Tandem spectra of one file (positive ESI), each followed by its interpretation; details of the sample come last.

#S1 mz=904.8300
95.085  15% C7H11+ | 97.101  8% C7H13+ | 109.101  11% C8H13+ | 121.101  8% C9H13+ | 123.116  7% C9H15+ | 135.117  8% C10H15+ | 265.252  17% C18H33O+ | 577.518  32% C37H69O4+ | 591.534  13% C38H71O4+ | 603.533  35% C39H71O4+ | 605.549  100% C39H73O4+ | 617.548  8% C40H73O4+ | 631.565  31% C41H75O4+ | 633.580  9% C41H77O4+
Annotation: Lipid: TG 54:2 (C57H106O6, [M+NH4]+). Only the total of carbons and double bonds is known. RT 1737 s.

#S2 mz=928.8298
95.085  21% C7H11+ | 97.101  8% C7H13+ | 109.101  17% C8H13+ | 121.101  12% C9H13+ | 123.117  11% C9H15+ | 135.117  10% C10H15+ | 149.132  7% C11H17+ | 263.236  14% C18H31O+ | 339.289  7% C21H39O3+ | 599.503  38% C39H67O4+ | 601.518  22% C39H69O4+ | 603.535  7% C39H71O4+ | 629.549  30% C41H73O4+ | 631.564  100% C41H75O4+
Annotation: [M+NH4]+ of TG 56:4, C59H106O6 (rule-based lipid annotation). RT 1716 s.

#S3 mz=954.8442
95.085  69% C7H11+ | 97.101  28% C7H13+ | 109.101  49% C8H13+ | 121.101  46% C9H13+ | 123.116  30% C9H15+ | 135.117  43% C10H15+ | 163.148  25% C12H19+ | 571.471  32% C37H63O4+ | 599.503  63% C39H67O4+ | 627.533  50% C41H71O4+ | 631.565  40% C41H75O4+ | 655.564  66% C43H75O4+ | 657.580  100% C43H77O4+ | 659.596  96% C43H79O4+
Annotation: Composition C61H112NO6+; not identified further. Likely class: Glycerolipids. RT 1716 s.

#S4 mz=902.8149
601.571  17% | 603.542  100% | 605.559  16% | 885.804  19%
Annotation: Composition C57H108NO6+; not identified further. Likely class: Glycerolipids. RT 1716 s.

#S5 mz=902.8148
589.563  6% | 601.581  11% | 603.568  100% C40H75O3+ | 605.584  15% C40H77O3+ | 617.609  4% | 885.071  5% | 885.862  17%
Annotation: Tentative composition C57H108NO6+. RT 1726 s.

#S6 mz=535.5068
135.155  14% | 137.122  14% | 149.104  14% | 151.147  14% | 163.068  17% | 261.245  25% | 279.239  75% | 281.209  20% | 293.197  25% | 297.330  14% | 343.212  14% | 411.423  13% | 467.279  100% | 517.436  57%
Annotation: Unknown. RT 1726 s.

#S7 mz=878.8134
95.085  24% C7H11+ | 97.101  14% C7H13+ | 109.101  18% C8H13+ | 123.117  13% C9H15+ | 551.501  11% C35H67O4+ | 563.503  20% C36H67O4+ | 565.518  23% C36H69O4+ | 577.518  45% C37H69O4+ | 579.533  65% C37H71O4+ | 591.534  100% C38H71O4+ | 593.548  21% C38H73O4+ | 605.549  50% C39H73O4+ | 607.563  14% C39H75O4+ | 619.565  18% C40H75O4+
Annotation: Lipid: TG 52:1 (C55H104O6, [M+NH4]+). RT 1731 s.

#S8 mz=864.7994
95.085  27% C7H11+ | 97.101  14% C7H13+ | 109.101  25% C8H13+ | 111.117  11% C8H15+ | 123.116  15% C9H15+ | 239.236  11% C16H31O+ | 551.503  18% C35H67O4+ | 563.502  44% C36H67O4+ | 565.517  71% C36H69O4+ | 577.517  100% C37H69O4+ | 579.533  34% C37H71O4+ | 591.534  92% C38H71O4+ | 593.549  24% C38H73O4+ | 605.549  23% C39H73O4+
Annotation: Level 3: TG 51:1 | C54H102O6 | [M+NH4]+. RT 1728 s.

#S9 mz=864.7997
95.085  22% C7H11+ | 97.101  12% C7H13+ | 109.101  18% C8H13+ | 123.116  12% C9H15+ | 265.252  8% C18H33O+ | 549.486  9% C35H65O4+ | 551.502  13% C35H67O4+ | 563.502  37% C36H67O4+ | 565.517  65% C36H69O4+ | 577.517  100% C37H69O4+ | 579.532  24% C37H71O4+ | 591.533  70% C38H71O4+ | 593.548  22% C38H73O4+ | 605.549  22% C39H73O4+
Annotation: Lipid: TG 51:1 (C54H102O6, [M+NH4]+). RT 1717 s.

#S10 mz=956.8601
95.085  33% C7H11+ | 97.101  18% C7H13+ | 109.101  28% C8H13+ | 121.101  18% C9H13+ | 123.117  19% C9H15+ | 135.117  19% C10H15+ | 263.237  17% C18H31O+ | 573.487  29% C37H65O4+ | 601.518  60% C39H69O4+ | 629.549  55% C41H73O4+ | 631.565  19% C41H75O4+ | 657.580  75% C43H77O4+ | 659.596  100% C43H79O4+ | 685.612  31% C45H81O4+
Annotation: [M+NH4]+ of TG 58:4, C61H110O6 (rule-based lipid annotation). RT 1739 s.

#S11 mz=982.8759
95.085  18% C7H11+ | 97.101  6% C7H13+ | 109.101  12% C8H13+ | 121.101  7% C9H13+ | 123.117  10% C9H15+ | 135.117  7% C10H15+ | 137.132  5% C10H17+ | 149.132  5% C11H17+ | 163.148  5% C12H19+ | 245.226  6% C18H29+ | 263.236  17% C18H31O+ | 349.346  14% C24H45O+ | 599.502  56% C39H67O4+ | 685.611  100% C45H81O4+
Annotation: Level 3: TG 60:5 | C63H112O6 | [M+NH4]+. RT 1742 s.

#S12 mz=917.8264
95.085  27% C7H11+ | 97.101  17% C7H13+ | 109.101  23% C8H13+ | 121.101  18% C9H13+ | 123.117  16% C9H15+ | 135.116  17% C10H15+ | 548.474  21% | 603.534  21% C39H71O4+ | 604.537  44% | 617.549  40% C40H73O4+ | 618.553  100% | 632.569  17% | 645.582  21% C42H77O4+ | 646.584  56%
Annotation: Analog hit: TG 55:3 | [M+NH4]+ | delta +0.9952 | +N -CH. That gives C57H105NO6 ([M+NH4]+). The scaffold is a hypothesis. RT 1715 s.

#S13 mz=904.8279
95.085  23% C7H11+ | 97.101  15% C7H13+ | 109.101  20% C8H13+ | 123.116  12% C9H15+ | 135.116  11% C10H15+ | 265.252  17% C18H33O+ | 577.517  24% C37H69O4+ | 589.518  15% C38H69O4+ | 591.533  51% C38H71O4+ | 603.532  26% C39H71O4+ | 605.548  100% C39H73O4+ | 617.548  57% C40H73O4+ | 619.565  24% C40H75O4+ | 631.563  18% C41H75O4+
Annotation: Lipid: TG 54:2 (C57H106O6, [M+NH4]+). RT 1728 s.

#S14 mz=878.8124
95.085  24% C7H11+ | 97.101  15% C7H13+ | 109.101  21% C8H13+ | 123.116  14% C9H15+ | 265.252  9% C18H33O+ | 563.502  18% C36H67O4+ | 577.518  38% C37H69O4+ | 578.521  10% | 579.532  58% C37H71O4+ | 591.534  100% C38H71O4+ | 593.548  18% C38H73O4+ | 605.547  24% C39H73O4+ | 607.564  12% C39H75O4+ | 619.565  14% C40H75O4+
Annotation: [M+NH4]+ of TG 52:1, C55H104O6 (rule-based lipid annotation). RT 1722 s.

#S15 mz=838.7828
95.085  18% C7H11+ | 97.101  10% C7H13+ | 109.101  16% C8H13+ | 111.116  5% C8H15+ | 123.116  10% C9H15+ | 137.132  8% C10H17+ | 239.236  10% C16H31O+ | 402.410  4% C28H52N+ | 416.424  12% C29H54N+ | 537.487  23% C34H65O4+ | 551.503  69% C35H67O4+ | 565.517  100% C36H69O4+ | 579.534  23% C37H71O4+ | 593.547  4% C38H73O4+
Annotation: Lipid: TG 49:0 (C52H100O6, [M+NH4]+). RT 1720 s.

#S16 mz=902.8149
95.085  9% C7H11+ | 97.101  5% C7H13+ | 109.101  6% C8H13+ | 111.116  3% | 121.101  6% C9H13+ | 123.116  4% C9H15+ | 135.117  7% C10H15+ | 149.132  3% | 247.241  6% C18H31+ | 265.252  16% C18H33O+ | 339.288  5% C21H39O3+ | 601.518  14% C39H69O4+ | 603.533  100% C39H71O4+ | 605.549  17% C39H73O4+
Annotation: Lipid: TG 54:3 (C57H104O6, [M+NH4]+). Only the total of carbons and double bonds is known. RT 1715 s.

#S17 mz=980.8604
93.069  23% C7H9+ | 95.085  63% C7H11+ | 97.101  22% C7H13+ | 109.101  42% C8H13+ | 121.101  39% C9H13+ | 123.116  30% C9H15+ | 133.101  24% C10H13+ | 135.116  35% C10H15+ | 349.346  33% C24H45O+ | 597.486  100% C39H65O4+ | 659.595  43% C43H79O4+ | 683.596  88% C45H79O4+ | 685.610  84% C45H81O4+ | 709.610  23% C47H81O4+
Annotation: Level 3: TG 60:6 | C63H110O6 | [M+NH4]+. RT 1720 s.

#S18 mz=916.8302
95.085  20% C7H11+ | 97.101  10% C7H13+ | 109.101  16% C8H13+ | 121.101  13% C9H13+ | 135.117  14% C10H15+ | 149.132  10% C11H17+ | 265.252  17% C18H33O+ | 589.518  17% C38H69O4+ | 603.533  64% C39H71O4+ | 617.549  100% C40H73O4+ | 619.565  30% C40H75O4+ | 629.548  10% C41H73O4+ | 631.564  14% C41H75O4+ | 645.580  16% C42H77O4+
Annotation: triacylglycerol; TG 55:3; C58H106O6; [M+NH4]+. Sum composition; the individual chains are not resolved. RT 1725 s.

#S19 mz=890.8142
95.085  16% C7H11+ | 97.101  9% C7H13+ | 109.101  12% C8H13+ | 121.101  8% C9H13+ | 135.117  9% C10H15+ | 265.252  16% C18H33O+ | 563.503  8% C36H67O4+ | 577.518  28% C37H69O4+ | 589.518  13% C38H69O4+ | 591.534  100% C38H71O4+ | 603.533  43% C39H71O4+ | 605.549  18% C39H73O4+ | 617.549  23% C40H73O4+ | 619.566  10% C40H75O4+
Annotation: Level 3: TG 53:2 | C56H104O6 | [M+NH4]+. RT 1721 s.

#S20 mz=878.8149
95.085  20% C7H11+ | 97.101  10% C7H13+ | 109.101  15% C8H13+ | 111.116  7% C8H15+ | 123.117  10% C9H15+ | 135.117  7% C10H15+ | 239.237  10% C16H31O+ | 265.252  13% C18H33O+ | 565.517  7% C36H69O4+ | 577.518  96% C37H69O4+ | 579.533  79% C37H71O4+ | 591.534  18% C38H71O4+ | 605.549  100% C39H73O4+ | 607.564  7% C39H75O4+
Annotation: Level 3: TG 52:1 | C55H104O6 | [M+NH4]+. RT 1742 s.

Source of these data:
Source given for the study: soil microbial community
Acquired on: LTQ Orbitrap Velos Pro
Sample: treatment: rewetting with water to 19% gravimetric water; material: arid grassland soil; time: 90 min after wet-up; method: LC-MS/MS positive mode, reversed-phase lipidomics
Study: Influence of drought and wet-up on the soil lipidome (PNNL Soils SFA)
